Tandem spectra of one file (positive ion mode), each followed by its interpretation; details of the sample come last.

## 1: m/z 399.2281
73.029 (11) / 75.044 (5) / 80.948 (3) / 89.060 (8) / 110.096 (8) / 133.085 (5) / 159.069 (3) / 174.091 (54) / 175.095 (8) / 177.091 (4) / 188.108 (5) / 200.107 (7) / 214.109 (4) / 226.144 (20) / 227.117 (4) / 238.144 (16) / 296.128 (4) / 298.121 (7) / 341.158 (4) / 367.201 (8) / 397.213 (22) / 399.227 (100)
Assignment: C23H30N2O4, [M+H]+: Mitragynine or an isomer (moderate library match). CCC1CN2CCc3c([nH]c4cccc(OC)c34)C2CC1C(=COC)C(=O)OC. (Corynanthean-type alkaloids). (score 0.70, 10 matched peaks). Retention time: 34.0 min.
Fragment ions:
  110.096 C7H12N+
  174.091 C11H12NO+
  200.107 C13H14NO+
  226.144 C12H20NO3+
  238.144 C13H20NO3+
  296.128 C18H18NO3+
  367.201 C22H27N2O3+ (CH4O lost)
  399.227 C23H31N2O4+ (precursor)

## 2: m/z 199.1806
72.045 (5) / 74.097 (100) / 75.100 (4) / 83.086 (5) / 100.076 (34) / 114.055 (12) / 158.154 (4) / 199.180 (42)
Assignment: Ion C11H23N2O+, likely [M+H]+ of C11H22N2O; structure open. Likely class: Organic carbonic acids and derivatives. (p = 0.95). Retention time: 34.0 min.
Fragment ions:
  72.045 C3H6NO+
  74.097 C4H12N+
  83.086 C6H11+
  100.076 C5H10NO+ (C6H13N lost)
  158.154 C9H20NO+ (C2H3N lost)
  199.180 C11H23N2O+ (precursor)
Ranked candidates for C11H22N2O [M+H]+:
  3-cyclohexyl-1,1-diethylurea, CCN(CC)C(=O)NC1CCCCC1 (0.20)
  none of these (0.80)

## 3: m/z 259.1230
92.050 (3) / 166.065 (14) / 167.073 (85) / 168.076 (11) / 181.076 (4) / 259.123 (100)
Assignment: Ion C18H15N2+, likely [M+H]+ of C18H14N2; structure open. Likely class: Indoles and derivatives. (p = 0.99). Retention time: 34.0 min.
Fragment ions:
  166.065 C12H8N+ (C6H7N lost)
  167.073 C12H9N+•
  181.076 C12H9N2+ (C6H6 lost)
  259.123 C18H15N2+ (precursor)
Ranked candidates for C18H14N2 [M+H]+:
  N-phenylcarbazol-9-amine, c1ccc(Nn2c3ccccc3c3ccccc32)cc1 (0.39)
  none of these (0.61)

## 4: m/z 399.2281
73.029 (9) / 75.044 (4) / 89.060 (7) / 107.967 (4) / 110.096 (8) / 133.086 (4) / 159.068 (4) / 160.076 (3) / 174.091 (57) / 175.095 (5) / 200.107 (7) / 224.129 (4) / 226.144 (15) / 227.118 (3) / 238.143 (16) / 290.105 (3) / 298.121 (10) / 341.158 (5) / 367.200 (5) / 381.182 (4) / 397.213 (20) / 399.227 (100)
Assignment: Formula C23H30N2O4, ion [M+H]+. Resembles Mitragynine (CCC1CN2CCc3c([nH]c4cccc(OC)c34)C2CC1C(=COC)C(=O)OC) but not peak for peak; possibly an isomer. (Alkaloids and derivatives > Corynanthean-type alkaloids). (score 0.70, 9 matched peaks). Retention time: 34.0 min.
Fragment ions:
  110.096 C7H12N+
  160.076 C10H10NO+
  174.091 C11H12NO+
  200.107 C13H14NO+
  226.144 C12H20NO3+
  238.143 C13H20NO3+
  367.200 C22H27N2O3+ (CH4O lost)
  399.227 C23H31N2O4+ (precursor)

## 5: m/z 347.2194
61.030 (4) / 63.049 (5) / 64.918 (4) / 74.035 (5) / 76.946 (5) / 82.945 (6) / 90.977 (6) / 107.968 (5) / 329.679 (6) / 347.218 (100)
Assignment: No annotation. Retention time: 34.1 min.

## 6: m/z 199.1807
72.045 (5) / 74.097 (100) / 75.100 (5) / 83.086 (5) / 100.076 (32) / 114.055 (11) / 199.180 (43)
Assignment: Ion C11H23N2O+, likely [M+H]+ of C11H22N2O; structure open. Likely class: Organic carbonic acids and derivatives. (p = 0.95). Retention time: 34.1 min.
Fragment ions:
  72.045 C3H6NO+
  74.097 C4H12N+
  83.086 C6H11+
  100.076 C5H10NO+ (C6H13N lost)
  199.180 C11H23N2O+ (precursor)
Ranked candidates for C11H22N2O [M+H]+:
  3-cyclohexyl-1,1-diethylurea, CCN(CC)C(=O)NC1CCCCC1 (0.20)
  none of these (0.80)

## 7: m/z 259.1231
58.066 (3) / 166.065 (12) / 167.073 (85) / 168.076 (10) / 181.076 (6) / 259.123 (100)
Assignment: Ion C18H15N2+, likely [M+H]+ of C18H14N2; structure open. Likely class: Indoles and derivatives. (p = 0.98). Retention time: 34.1 min.
Fragment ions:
  166.065 C12H8N+ (C6H7N lost)
  167.073 C12H9N+•
  181.076 C12H9N2+ (C6H6 lost)
  259.123 C18H15N2+ (precursor)
Ranked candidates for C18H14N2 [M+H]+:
  N-phenylcarbazol-9-amine, c1ccc(Nn2c3ccccc3c3ccccc32)cc1 (0.39)
  none of these (0.61)

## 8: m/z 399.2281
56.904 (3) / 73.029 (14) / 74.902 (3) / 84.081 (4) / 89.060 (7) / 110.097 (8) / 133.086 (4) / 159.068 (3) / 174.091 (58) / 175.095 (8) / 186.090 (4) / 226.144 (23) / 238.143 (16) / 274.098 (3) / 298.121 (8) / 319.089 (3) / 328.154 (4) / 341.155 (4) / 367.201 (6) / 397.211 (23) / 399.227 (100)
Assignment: C23H30N2O4, [M+H]+: Mitragynine or an isomer (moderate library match). CCC1CN2CCc3c([nH]c4cccc(OC)c34)C2CC1C(=COC)C(=O)OC. (Alkaloids and derivatives > Corynanthean-type alkaloids). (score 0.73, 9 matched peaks). Retention time: 34.1 min.
Fragment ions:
  110.097 C7H12N+
  174.091 C11H12NO+
  226.144 C12H20NO3+
  238.143 C13H20NO3+
  328.154 C19H22NO4+ (C4H9N lost)
  367.201 C22H27N2O3+ (CH4O lost)
  399.227 C23H31N2O4+ (precursor)

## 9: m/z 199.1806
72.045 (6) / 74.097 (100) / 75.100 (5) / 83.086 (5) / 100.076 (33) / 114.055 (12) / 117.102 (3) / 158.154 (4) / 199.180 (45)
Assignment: Ion C11H23N2O+, likely [M+H]+ of C11H22N2O; structure open. Likely class: Organic carbonic acids and derivatives. (p = 0.94). Retention time: 34.1 min.
Fragment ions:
  72.045 C3H6NO+
  74.097 C4H12N+
  83.086 C6H11+
  100.076 C5H10NO+ (C6H13N lost)
  199.180 C11H23N2O+ (precursor)
Ranked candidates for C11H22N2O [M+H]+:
  3-cyclohexyl-1,1-diethylurea, CCN(CC)C(=O)NC1CCCCC1 (0.20)
  none of these (0.80)

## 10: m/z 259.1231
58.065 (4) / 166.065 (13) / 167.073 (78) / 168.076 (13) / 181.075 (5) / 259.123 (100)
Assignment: Ion C18H15N2+, likely [M+H]+ of C18H14N2; structure open. Likely class: Indoles and derivatives. (p = 0.99). Retention time: 34.2 min.
Fragment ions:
  166.065 C12H8N+ (C6H7N lost)
  167.073 C12H9N+•
  181.075 C12H9N2+ (C6H6 lost)
  259.123 C18H15N2+ (precursor)
Ranked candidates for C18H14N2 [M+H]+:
  N-phenylcarbazol-9-amine, c1ccc(Nn2c3ccccc3c3ccccc32)cc1 (0.39)
  none of these (0.61)

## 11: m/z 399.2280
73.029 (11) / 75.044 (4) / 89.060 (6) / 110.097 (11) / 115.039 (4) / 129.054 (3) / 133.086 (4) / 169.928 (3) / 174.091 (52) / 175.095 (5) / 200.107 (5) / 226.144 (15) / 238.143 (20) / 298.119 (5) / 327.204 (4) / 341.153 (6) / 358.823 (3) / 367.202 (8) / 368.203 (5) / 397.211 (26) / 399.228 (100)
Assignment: Tentative: Mitragynine (C23H30N2O4, [M+H]+), c1ccc2[nH]c3c(c2c1OC)CCN1CC(CC)C(C(=COC)C(=O)OC)CC31, or a close isomer. (Corynanthean-type alkaloids). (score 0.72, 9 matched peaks). Retention time: 34.2 min.
Fragment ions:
  110.097 C7H12N+
  129.054 C6H9O3+
  174.091 C11H12NO+
  200.107 C13H14NO+
  226.144 C12H20NO3+
  238.143 C13H20NO3+
  367.202 C22H27N2O3+ (CH4O lost)
  399.228 C23H31N2O4+ (precursor)

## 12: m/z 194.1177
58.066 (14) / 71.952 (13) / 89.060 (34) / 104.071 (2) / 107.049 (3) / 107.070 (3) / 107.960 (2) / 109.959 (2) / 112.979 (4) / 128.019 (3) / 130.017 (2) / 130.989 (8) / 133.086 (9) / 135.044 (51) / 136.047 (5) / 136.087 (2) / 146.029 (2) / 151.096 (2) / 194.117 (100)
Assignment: Composition C11H16NO2+; not identified further. (p = 1.00). Retention time: 34.2 min.
Fragment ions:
  58.066 C3H8N+
  104.071 C4H10NO2+ (C7H6 lost)
  107.049 C7H7O+ (C4H9NO lost)
  135.044 C8H7O2+ (C3H9N lost)
  194.117 C11H16NO2+ (precursor)
Ranked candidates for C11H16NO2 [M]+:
  (4-carboxyphenyl)methyl-trimethylazanium, C[N+](C)(C)Cc1ccc(C(=O)O)cc1 (0.23)
  none of these (0.77)

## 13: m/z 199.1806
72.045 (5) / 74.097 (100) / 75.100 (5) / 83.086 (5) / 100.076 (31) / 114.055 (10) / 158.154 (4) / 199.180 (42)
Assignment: Ion C11H23N2O+, likely [M+H]+ of C11H22N2O; structure open. Likely class: Organic carbonic acids and derivatives. (p = 0.94). Retention time: 34.2 min.
Fragment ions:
  72.045 C3H6NO+
  74.097 C4H12N+
  83.086 C6H11+
  100.076 C5H10NO+ (C6H13N lost)
  199.180 C11H23N2O+ (precursor)
Ranked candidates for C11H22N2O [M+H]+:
  3-cyclohexyl-1,1-diethylurea, CCN(CC)C(=O)NC1CCCCC1 (0.20)
  none of these (0.80)

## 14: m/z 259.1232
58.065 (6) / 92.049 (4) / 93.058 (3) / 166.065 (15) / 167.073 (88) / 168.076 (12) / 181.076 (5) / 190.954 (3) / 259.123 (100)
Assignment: Ion C18H15N2+, likely [M+H]+ of C18H14N2; structure open. Likely class: Indoles and derivatives. (p = 0.98). Retention time: 34.2 min.
Fragment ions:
  92.049 C6H6N+
  166.065 C12H8N+ (C6H7N lost)
  167.073 C12H9N+•
  181.076 C12H9N2+ (C6H6 lost)
  259.123 C18H15N2+ (precursor)
Ranked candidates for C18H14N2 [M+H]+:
  N-phenylcarbazol-9-amine, c1ccc(Nn2c3ccccc3c3ccccc32)cc1 (0.39)
  none of these (0.61)

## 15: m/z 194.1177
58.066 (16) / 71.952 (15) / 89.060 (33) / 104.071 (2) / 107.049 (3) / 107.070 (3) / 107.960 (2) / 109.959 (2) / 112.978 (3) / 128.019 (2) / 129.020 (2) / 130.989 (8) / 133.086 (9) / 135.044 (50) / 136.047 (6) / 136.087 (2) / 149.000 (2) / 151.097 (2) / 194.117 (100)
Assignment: Composition C11H16NO2+; not identified further. (p = 1.00). Retention time: 34.3 min.
Fragment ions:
  58.066 C3H8N+
  104.071 C4H10NO2+ (C7H6 lost)
  107.049 C7H7O+ (C4H9NO lost)
  135.044 C8H7O2+ (C3H9N lost)
  194.117 C11H16NO2+ (precursor)
Ranked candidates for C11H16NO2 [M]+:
  (4-carboxyphenyl)methyl-trimethylazanium, C[N+](C)(C)Cc1ccc(C(=O)O)cc1 (0.23)
  none of these (0.77)

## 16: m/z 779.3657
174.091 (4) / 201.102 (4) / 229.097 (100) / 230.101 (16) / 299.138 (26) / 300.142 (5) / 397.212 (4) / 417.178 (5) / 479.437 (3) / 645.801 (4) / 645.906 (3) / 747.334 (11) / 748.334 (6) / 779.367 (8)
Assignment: Unassigned. Retention time: 34.3 min.

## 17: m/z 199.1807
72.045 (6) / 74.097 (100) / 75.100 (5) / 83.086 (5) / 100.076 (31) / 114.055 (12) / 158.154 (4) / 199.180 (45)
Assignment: Ion C11H23N2O+, likely [M+H]+ of C11H22N2O; structure open. Likely class: Organic carbonic acids and derivatives. (p = 0.95). Retention time: 34.3 min.
Fragment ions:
  72.045 C3H6NO+
  74.097 C4H12N+
  83.086 C6H11+
  100.076 C5H10NO+ (C6H13N lost)
  199.180 C11H23N2O+ (precursor)
Ranked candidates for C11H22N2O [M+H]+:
  3-cyclohexyl-1,1-diethylurea, CCN(CC)C(=O)NC1CCCCC1 (0.20)
  none of these (0.80)

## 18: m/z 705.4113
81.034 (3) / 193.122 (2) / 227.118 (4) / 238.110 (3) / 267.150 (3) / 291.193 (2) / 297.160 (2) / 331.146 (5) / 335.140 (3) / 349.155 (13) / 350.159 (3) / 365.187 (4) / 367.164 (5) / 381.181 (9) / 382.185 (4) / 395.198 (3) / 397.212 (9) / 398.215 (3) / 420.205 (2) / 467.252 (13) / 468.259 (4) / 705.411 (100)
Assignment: Not annotated. Retention time: 34.3 min.

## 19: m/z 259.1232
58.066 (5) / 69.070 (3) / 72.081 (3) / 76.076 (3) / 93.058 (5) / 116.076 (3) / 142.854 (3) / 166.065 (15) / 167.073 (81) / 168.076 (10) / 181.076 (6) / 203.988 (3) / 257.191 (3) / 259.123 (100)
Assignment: Ion C18H15N2+, likely [M+H]+ of C18H14N2; structure open. Likely class: Indoles and derivatives. (p = 0.97). Retention time: 34.3 min.
Fragment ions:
  166.065 C12H8N+ (C6H7N lost)
  167.073 C12H9N+•
  181.076 C12H9N2+ (C6H6 lost)
  259.123 C18H15N2+ (precursor)
Ranked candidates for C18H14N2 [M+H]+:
  N-phenylcarbazol-9-amine, c1ccc(Nn2c3ccccc3c3ccccc32)cc1 (0.39)
  none of these (0.61)

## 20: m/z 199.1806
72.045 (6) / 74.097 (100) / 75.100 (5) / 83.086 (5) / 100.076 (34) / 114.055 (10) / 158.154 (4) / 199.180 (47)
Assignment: Ion C11H23N2O+, likely [M+H]+ of C11H22N2O; structure open. Likely class: Organic carbonic acids and derivatives. (p = 0.95). Retention time: 34.3 min.
Fragment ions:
  72.045 C3H6NO+
  74.097 C4H12N+
  83.086 C6H11+
  100.076 C5H10NO+ (C6H13N lost)
  158.154 C9H20NO+ (C2H3N lost)
  199.180 C11H23N2O+ (precursor)
Ranked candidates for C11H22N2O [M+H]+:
  3-cyclohexyl-1,1-diethylurea, CCN(CC)C(=O)NC1CCCCC1 (0.20)
  none of these (0.80)

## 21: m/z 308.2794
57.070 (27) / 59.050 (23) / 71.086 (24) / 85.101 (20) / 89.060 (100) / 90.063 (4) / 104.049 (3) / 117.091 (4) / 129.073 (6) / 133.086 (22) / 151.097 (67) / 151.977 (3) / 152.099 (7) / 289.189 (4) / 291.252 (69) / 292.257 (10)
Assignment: Ion C16H38NO4+, likely [M+NH4]+ of C16H34O4; structure open. Likely class: Organooxygen compounds. (p = 0.95). Retention time: 34.4 min.
Fragment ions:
  57.070 C4H9+
  59.050 C3H7O+
  71.086 C5H11+
  85.101 C6H13+
  117.091 C6H13O2+
  151.097 C6H15O4+
  291.252 C16H35O4+ (NH3 lost)
Ranked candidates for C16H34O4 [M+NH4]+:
  2-[2-(2-decoxyethoxy)ethoxy]ethanol, CCCCCCCCCCOCCOCCOCCO (0.49)
  2-[2-[2-(8-methylnonoxy)ethoxy]ethoxy]ethanol, CC(C)CCCCCCCOCCOCCOCCO (0.14)
  2-[2-[2-(3-methylnonoxy)ethoxy]ethoxy]ethanol, CCCCCCC(C)CCOCCOCCOCCO (0.06)
  2-[2-[2-(7-methylnonoxy)ethoxy]ethoxy]ethanol, CCC(C)CCCCCCOCCOCCOCCO (0.04)
  none of these (0.27)

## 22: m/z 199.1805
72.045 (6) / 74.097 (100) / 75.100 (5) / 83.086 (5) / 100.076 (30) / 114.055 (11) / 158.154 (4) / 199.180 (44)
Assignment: Ion C11H23N2O+, likely [M+H]+ of C11H22N2O; structure open. Likely class: Organic carbonic acids and derivatives. (p = 0.94). Retention time: 34.4 min.
Fragment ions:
  72.045 C3H6NO+
  74.097 C4H12N+
  83.086 C6H11+
  100.076 C5H10NO+ (C6H13N lost)
  158.154 C9H20NO+ (C2H3N lost)
  199.180 C11H23N2O+ (precursor)
Ranked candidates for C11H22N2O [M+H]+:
  3-cyclohexyl-1,1-diethylurea, CCN(CC)C(=O)NC1CCCCC1 (0.20)
  none of these (0.80)

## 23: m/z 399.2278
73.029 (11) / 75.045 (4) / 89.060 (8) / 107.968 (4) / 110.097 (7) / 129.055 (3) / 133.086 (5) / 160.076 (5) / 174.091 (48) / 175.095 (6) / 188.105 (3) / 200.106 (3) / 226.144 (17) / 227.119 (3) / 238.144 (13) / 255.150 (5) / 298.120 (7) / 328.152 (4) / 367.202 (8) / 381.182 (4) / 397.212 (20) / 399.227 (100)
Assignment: C23H30N2O4, [M+H]+: Mitragynine or an isomer (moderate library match). CCC1CN2CCc3c([nH]c4cccc(OC)c34)C2CC1C(=COC)C(=O)OC. Class: Corynanthean-type alkaloids. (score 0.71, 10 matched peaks). Retention time: 34.5 min.
Fragment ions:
  110.097 C7H12N+
  129.055 C6H9O3+
  160.076 C10H10NO+
  174.091 C11H12NO+
  226.144 C12H20NO3+
  238.144 C13H20NO3+
  367.202 C22H27N2O3+ (CH4O lost)
  399.227 C23H31N2O4+ (precursor)

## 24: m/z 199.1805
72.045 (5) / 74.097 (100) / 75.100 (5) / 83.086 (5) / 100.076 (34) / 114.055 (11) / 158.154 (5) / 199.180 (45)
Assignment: Ion C11H23N2O+, likely [M+H]+ of C11H22N2O; structure open. Likely class: Organic carbonic acids and derivatives. (p = 0.94). Retention time: 34.5 min.
Fragment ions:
  72.045 C3H6NO+
  74.097 C4H12N+
  83.086 C6H11+
  100.076 C5H10NO+ (C6H13N lost)
  158.154 C9H20NO+ (C2H3N lost)
  199.180 C11H23N2O+ (precursor)
Ranked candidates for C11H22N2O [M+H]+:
  3-cyclohexyl-1,1-diethylurea, CCN(CC)C(=O)NC1CCCCC1 (0.20)
  none of these (0.80)

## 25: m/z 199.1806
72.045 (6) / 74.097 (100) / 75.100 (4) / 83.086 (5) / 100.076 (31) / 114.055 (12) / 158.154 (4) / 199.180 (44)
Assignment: Ion C11H23N2O+, likely [M+H]+ of C11H22N2O; structure open. Likely class: Organic carbonic acids and derivatives. (p = 0.94). Retention time: 34.5 min.
Fragment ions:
  72.045 C3H6NO+
  74.097 C4H12N+
  83.086 C6H11+
  100.076 C5H10NO+ (C6H13N lost)
  199.180 C11H23N2O+ (precursor)
Ranked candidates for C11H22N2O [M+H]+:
  3-cyclohexyl-1,1-diethylurea, CCN(CC)C(=O)NC1CCCCC1 (0.20)
  none of these (0.80)

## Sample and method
Organism or sample type: Mitragyna speciosa
Instrument: Q Exactive Plus
Method: positive mode, Q Exactive Plus
Strain: red vein
Material: leaf
Study: Mitragyna speciosa alkaloid fraction from MeOH crude extract
